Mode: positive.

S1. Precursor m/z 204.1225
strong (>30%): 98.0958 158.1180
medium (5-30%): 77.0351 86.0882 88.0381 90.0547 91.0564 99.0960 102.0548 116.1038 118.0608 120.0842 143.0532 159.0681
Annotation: Main product ions: 158.1180 C8H16NO2+, 98.0958 C6H12N+. Composition C9H18NO4+; not identified further. Likely class: Carboxylic acids and derivatives. (p = 1.00). tR 1.1 min.

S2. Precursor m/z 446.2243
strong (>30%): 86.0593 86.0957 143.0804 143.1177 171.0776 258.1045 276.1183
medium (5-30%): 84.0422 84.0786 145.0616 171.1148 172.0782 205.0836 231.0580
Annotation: Likely formula C18H31N5O8 ([M+H]+, ion C18H32N5O8+). (p = 0.94). tR 1.8 min.
Structure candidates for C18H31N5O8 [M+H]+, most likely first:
CC(C)CC(NC(=O)CN)C(=O)N1CC(O)CC1C(=O)NCC(=O)NC(CO)C(=O)O (in silico), p=7%
CCC(C)C(NC(=O)CN)C(=O)N1CC(O)CC1C(=O)NCC(=O)NC(CO)C(=O)O (in silico), p=4%
something else, p=89%

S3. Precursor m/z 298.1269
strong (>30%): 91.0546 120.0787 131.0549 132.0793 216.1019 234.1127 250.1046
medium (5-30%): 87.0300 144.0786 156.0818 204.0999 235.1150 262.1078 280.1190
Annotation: Likely formula C14H19NO6 ([M+H]+, ion C14H20NO6+). (p = 0.92). tR 1.3 min.
Structure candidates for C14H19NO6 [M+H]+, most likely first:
O=C(O)C(Cc1ccccc1)NCC(=O)C(O)C(O)CO, p=22%
O=C(O)C(Cc1ccccc1)NCC1(O)OCC(O)C1O, p=10%
O=CC(NC(Cc1ccccc1)C(=O)O)C(O)C(O)CO (in silico), p=3%
something else, p=65%

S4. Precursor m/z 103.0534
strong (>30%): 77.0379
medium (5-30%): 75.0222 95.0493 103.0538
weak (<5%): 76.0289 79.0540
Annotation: Composition C8H7+; not identified further. (p = 0.99). tR 1.1 min.

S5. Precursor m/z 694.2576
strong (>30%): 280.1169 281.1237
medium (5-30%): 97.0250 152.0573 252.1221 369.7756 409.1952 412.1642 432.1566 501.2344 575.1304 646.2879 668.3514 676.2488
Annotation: Peaks explained: 676.2488 C29H36F2N9O6S+, 646.2879 C29H38F2N9O6+. Formula only (level 4): C29H37F2N9O7S, [M+H]+. tR 1.6 min.

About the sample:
Species: Cutibacterium acnes
Mass spectrometer: maXis
Study design: Human-associated bacterial isolates (about 200 strains) were cultured anaerobically in two media containing bile salts, with uninoculated media controls and extraction blanks. The study asks which conjugated bile acids the bacteria produce.
Time: 72 h anaerobic incubation
Method: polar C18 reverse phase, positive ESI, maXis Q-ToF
Medium: fecal culture medium with bile salts
Material: bacterial culture
Strain: Propionibacterium acnes HL059PA1
Extract: methanol
Data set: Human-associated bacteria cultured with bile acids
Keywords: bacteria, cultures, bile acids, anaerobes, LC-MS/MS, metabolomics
